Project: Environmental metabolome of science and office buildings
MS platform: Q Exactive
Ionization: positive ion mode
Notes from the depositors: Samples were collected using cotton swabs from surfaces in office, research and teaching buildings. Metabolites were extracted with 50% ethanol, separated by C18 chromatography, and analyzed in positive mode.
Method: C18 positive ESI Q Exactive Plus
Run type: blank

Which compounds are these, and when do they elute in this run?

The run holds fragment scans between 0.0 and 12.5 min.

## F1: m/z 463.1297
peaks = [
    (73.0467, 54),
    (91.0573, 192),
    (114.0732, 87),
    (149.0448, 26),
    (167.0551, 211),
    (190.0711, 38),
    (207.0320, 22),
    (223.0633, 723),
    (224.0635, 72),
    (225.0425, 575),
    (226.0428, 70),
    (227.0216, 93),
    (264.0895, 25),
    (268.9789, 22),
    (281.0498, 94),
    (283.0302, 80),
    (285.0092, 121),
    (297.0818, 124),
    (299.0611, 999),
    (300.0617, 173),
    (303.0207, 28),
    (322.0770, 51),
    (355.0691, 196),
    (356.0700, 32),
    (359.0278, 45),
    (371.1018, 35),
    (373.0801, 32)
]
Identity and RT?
Ion formula C23H22F3N2O3S+; adduct and structure open. Retention time: 465 s.
Annotated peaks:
  91.0573 C4H11S+
  297.0818 C20H10FN2+
  299.0611 C16H13NO3S+•
  355.0691 C19H10F3N2O2+
  359.0278 C17H9F2N2O3S+

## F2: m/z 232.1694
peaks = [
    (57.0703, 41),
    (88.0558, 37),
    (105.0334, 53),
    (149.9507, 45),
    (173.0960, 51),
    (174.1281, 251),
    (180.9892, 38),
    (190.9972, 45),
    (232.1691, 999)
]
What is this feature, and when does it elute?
C15H22NO+; most likely C15H21NO as [M+H]+. No structure assigned. Retention time: 426 s.
Annotated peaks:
  57.0703 C4H9+
  105.0334 C7H5O+
  173.0960 C12H13O+ (C3H9N lost)
  174.1281 C12H16N+ (C3H6O lost)
  232.1691 C15H22NO+ (precursor)
Possible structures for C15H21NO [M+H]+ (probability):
  0.34 Metazocine, CC1C2Cc3ccc(O)cc3C1(C)CCN2C
  0.66 not listed

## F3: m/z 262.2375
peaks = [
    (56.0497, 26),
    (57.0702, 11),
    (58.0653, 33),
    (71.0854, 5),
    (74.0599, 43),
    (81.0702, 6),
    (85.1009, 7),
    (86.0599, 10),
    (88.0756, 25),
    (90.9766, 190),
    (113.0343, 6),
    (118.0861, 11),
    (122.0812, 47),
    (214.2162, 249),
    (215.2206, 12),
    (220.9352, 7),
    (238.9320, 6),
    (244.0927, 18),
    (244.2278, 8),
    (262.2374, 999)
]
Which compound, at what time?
Ion formula C14H32NO3+; adduct and structure open. Retention time: 276 s.
Annotated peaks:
  56.0497 C3H6N+
  57.0702 C4H9+
  58.0653 C3H8N+
  74.0599 C3H8NO+
  88.0756 C4H10NO+
  118.0861 C5H12NO2+
  122.0812 C4H12NO3+
  214.2162 C13H28NO+ (CH4O2 lost)
  262.2374 C14H32NO3+ (precursor)
Possible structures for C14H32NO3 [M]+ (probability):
  0.15 CCCCCCCCCC[N+](O)(CCO)CCO (in silico)
  0.85 not listed

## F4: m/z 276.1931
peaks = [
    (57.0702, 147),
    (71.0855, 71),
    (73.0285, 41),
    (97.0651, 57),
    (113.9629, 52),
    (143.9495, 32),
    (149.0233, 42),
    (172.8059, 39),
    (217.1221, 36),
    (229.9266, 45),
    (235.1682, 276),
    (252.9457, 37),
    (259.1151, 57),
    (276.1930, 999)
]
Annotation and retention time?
Ion formula C15H27NNaO2+; adduct and structure open. This ion alone may not settle the call. Retention time: 327 s.
Annotated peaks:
  57.0702 C4H9+
  71.0855 C5H11+
  73.0285 C3H5O2+
  97.0651 C6H9O+
  235.1682 C15H23O2+ (H4NNa lost)
  276.1930 C15H27NNaO2+ (precursor)

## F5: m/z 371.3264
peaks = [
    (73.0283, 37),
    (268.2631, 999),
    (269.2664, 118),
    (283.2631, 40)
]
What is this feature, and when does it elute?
Ion formula C21H43N2O3+; adduct and structure open. Retention time: 346 s.
Annotated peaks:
  268.2631 C17H34NO+
  283.2631 C18H35O2+ (C3H8N2O lost)

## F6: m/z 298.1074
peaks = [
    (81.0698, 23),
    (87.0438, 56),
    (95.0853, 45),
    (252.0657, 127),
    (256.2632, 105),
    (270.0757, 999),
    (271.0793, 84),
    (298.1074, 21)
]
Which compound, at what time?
C17H16NO4+; most likely C17H15NO4 as [M+H]+. No structure assigned. Retention time: 316 s.
Annotated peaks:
  87.0438 C4H7O2+
  95.0853 C7H11+
  252.0657 C15H10NO3+ (C2H6O lost)
  270.0757 C15H12NO4+ (C2H4 lost)
  298.1074 C17H16NO4+ (precursor)

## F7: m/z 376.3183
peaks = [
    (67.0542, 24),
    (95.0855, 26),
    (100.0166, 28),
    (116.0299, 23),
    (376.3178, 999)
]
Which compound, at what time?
Ion formula C22H43NNaO2+; adduct and structure open. This ion alone may not settle the call. Retention time: 481 s.
Annotated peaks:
  67.0542 C5H7+
  95.0855 C7H11+
  376.3178 C22H43NNaO2+ (precursor)

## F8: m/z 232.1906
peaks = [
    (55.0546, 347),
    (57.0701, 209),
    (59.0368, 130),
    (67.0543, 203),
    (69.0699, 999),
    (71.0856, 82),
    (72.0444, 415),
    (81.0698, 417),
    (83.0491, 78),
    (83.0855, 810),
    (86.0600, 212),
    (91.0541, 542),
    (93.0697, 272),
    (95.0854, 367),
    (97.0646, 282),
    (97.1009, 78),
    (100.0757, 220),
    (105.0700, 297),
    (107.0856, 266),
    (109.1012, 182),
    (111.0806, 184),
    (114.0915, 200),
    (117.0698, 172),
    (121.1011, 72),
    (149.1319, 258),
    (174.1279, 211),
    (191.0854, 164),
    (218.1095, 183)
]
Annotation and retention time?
Ion formula C12H26NO3+; adduct and structure open. Retention time: 275 s.
Annotated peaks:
  55.0546 C4H7+
  57.0701 C4H9+
  67.0543 C5H7+
  69.0699 C5H9+
  71.0856 C5H11+
  72.0444 C3H6NO+
  81.0698 C6H9+
  83.0491 C5H7O+
  83.0855 C6H11+
  86.0600 C4H8NO+
  91.0541 C7H7+
  93.0697 C7H9+
  95.0854 C7H11+
  97.0646 C6H9O+
  97.1009 C7H13+
  100.0757 C5H10NO+
  105.0700 C8H9+
  107.0856 C8H11+
  109.1012 C8H13+
  111.0806 C7H11O+
  114.0915 C6H12NO+
  117.0698 C9H9+
  121.1011 C9H13+
  149.1319 C11H17+ (CH9NO3 lost)

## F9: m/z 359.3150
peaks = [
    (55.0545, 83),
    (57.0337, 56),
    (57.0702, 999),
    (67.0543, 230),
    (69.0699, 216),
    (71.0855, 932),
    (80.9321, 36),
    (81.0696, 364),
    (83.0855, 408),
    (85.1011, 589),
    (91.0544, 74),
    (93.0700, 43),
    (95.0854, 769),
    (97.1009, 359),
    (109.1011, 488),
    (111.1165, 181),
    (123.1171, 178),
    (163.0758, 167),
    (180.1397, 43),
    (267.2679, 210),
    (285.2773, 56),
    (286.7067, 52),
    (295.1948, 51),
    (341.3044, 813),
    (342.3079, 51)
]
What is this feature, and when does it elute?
C21H43O4+; most likely C21H42O4 as [M+H]+. No structure assigned. Class: Glycerolipids. Retention time: 512 s.
Annotated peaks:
  55.0545 C4H7+
  57.0337 C3H5O+
  57.0702 C4H9+
  67.0543 C5H7+
  69.0699 C5H9+
  71.0855 C5H11+
  81.0696 C6H9+
  83.0855 C6H11+
  85.1011 C6H13+
  91.0544 C7H7+
  93.0700 C7H9+
  95.0854 C7H11+
  97.1009 C7H13+
  109.1011 C8H13+
  111.1165 C8H15+
  123.1171 C9H15+
  267.2679 C18H35O+ (C3H8O3 lost)
  285.2773 C18H37O2+ (C3H6O2 lost)
  341.3044 C21H41O3+ (H2O lost)

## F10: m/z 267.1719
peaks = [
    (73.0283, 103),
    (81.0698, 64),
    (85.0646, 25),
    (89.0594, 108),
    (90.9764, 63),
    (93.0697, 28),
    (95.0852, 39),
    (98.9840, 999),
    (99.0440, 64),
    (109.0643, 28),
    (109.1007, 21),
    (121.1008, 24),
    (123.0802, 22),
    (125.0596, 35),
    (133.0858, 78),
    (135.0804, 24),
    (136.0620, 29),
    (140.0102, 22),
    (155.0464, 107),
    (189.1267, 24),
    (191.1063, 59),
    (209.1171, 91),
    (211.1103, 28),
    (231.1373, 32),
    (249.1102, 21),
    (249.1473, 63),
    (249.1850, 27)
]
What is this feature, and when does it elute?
C12H28O4P+; most likely C12H27O4P as [M+H]+. No structure assigned. Retention time: 393 s.
Annotated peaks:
  81.0698 C6H9+
  98.9840 H4O4P+
  155.0464 C4H12O4P+
Possible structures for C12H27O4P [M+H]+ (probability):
  0.13 Tributyl phosphate, CCCCOP(=O)(OCCCC)OCCCC
  0.87 not listed

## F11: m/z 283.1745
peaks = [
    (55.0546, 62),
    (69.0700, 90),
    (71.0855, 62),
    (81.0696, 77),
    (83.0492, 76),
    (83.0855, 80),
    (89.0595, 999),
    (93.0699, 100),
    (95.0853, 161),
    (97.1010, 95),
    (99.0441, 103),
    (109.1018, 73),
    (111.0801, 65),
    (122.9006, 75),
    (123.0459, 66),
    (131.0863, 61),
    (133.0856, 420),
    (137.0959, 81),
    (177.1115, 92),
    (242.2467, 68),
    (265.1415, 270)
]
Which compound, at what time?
C12H27O7+; most likely C12H26O7 as [M+H]+. No structure assigned. Class: Organooxygen compounds. Retention time: 371 s.
Annotated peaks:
  55.0546 C4H7+
  69.0700 C5H9+
  71.0855 C5H11+
  81.0696 C6H9+
  83.0492 C5H7O+
  83.0855 C6H11+
  89.0595 C4H9O2+
  93.0699 C7H9+
  95.0853 C7H11+
  97.1010 C7H13+
  99.0441 C5H7O2+
  109.1018 C8H13+
  111.0801 C7H11O+
  131.0863 C10H11+
  133.0856 C6H13O3+
  137.0959 C9H13O+
  177.1115 C8H17O4+
Possible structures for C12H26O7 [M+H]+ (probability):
  0.48 Hexaethylene glycol, OCCOCCOCCOCCOCCOCCO
  0.52 not listed

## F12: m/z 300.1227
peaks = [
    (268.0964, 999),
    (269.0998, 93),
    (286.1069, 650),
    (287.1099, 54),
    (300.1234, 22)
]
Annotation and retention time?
C17H18NO4+; most likely C17H17NO4 as [M+H]+. No structure assigned. Retention time: 307 s.
Annotated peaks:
  268.0964 C16H14NO3+ (CH4O lost)
  286.1069 C16H16NO4+ (CH2 lost)
  300.1234 C17H18NO4+ (precursor)
Possible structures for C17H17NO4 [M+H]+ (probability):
  0.20 COC(=O)c1cc2cc3c4c(c2oc1=O)CCCN4CCC3 (in silico)
  0.80 not listed

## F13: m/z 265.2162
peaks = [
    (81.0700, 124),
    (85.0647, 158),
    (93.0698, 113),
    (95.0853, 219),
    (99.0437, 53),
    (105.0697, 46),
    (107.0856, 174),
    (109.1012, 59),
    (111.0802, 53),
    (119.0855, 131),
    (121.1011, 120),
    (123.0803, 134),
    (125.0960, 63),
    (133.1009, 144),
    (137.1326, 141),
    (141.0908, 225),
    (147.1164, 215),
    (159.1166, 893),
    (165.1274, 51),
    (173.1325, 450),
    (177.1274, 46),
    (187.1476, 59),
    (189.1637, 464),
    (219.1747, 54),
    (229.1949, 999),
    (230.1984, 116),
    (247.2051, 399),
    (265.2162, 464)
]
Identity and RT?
Ion formula C17H29O2+; adduct and structure open. Retention time: 379 s.
Annotated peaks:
  81.0700 C6H9+
  85.0647 C5H9O+
  93.0698 C7H9+
  95.0853 C7H11+
  99.0437 C5H7O2+
  105.0697 C8H9+
  107.0856 C8H11+
  109.1012 C8H13+
  111.0802 C7H11O+
  119.0855 C9H11+
  121.1011 C9H13+
  123.0803 C8H11O+
  125.0960 C8H13O+
  133.1009 C10H13+
  137.1326 C10H17+
  141.0908 C8H13O2+
  147.1164 C11H15+
  165.1274 C11H17O+
  177.1274 C12H17O+ (C5H12O lost)
  187.1476 C14H19+ (C3H10O2 lost)
  189.1637 C14H21+ (C3H8O2 lost)
  219.1747 C15H23O+ (C2H6O lost)
  229.1949 C17H25+ (2 H2O lost)
  247.2051 C17H27O+ (H2O lost)
  265.2162 C17H29O2+ (precursor)

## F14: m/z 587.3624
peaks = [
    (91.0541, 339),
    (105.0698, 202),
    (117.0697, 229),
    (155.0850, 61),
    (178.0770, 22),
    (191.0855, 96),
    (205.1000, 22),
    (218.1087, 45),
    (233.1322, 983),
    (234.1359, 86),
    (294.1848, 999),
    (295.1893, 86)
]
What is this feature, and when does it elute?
Ion formula C40H47N2O2+; adduct and structure open. Class: Dibenzocycloheptenes. Retention time: 281 s.
Annotated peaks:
  91.0541 C7H7+
  105.0698 C8H9+
  117.0697 C9H9+
  155.0850 C12H11+
  191.0855 C15H11+
  233.1322 C18H17+
  294.1848 C20H24NO+

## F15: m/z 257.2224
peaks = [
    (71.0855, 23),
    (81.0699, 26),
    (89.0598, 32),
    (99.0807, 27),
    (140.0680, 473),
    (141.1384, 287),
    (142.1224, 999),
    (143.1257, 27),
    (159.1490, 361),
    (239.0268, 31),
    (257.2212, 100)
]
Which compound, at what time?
C14H29N2O2+; most likely C14H28N2O2 as [M+H]+. No structure assigned. Retention time: 279 s.
Annotated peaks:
  141.1384 C8H17N2+
  142.1224 C8H16NO+
  159.1490 C8H19N2O+ (C6H10O lost)
  257.2212 C14H29N2O2+ (precursor)
Possible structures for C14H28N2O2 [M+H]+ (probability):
  0.36 N-[2-(hexanoylamino)ethyl]hexanamide, CCCCCC(=O)NCCNC(=O)CCCCC
  0.06 2-ethyl-N-[2-(2-ethylbutanoylamino)ethyl]butanamide, CCC(CC)C(=O)NCCNC(=O)C(CC)CC
  0.58 not listed
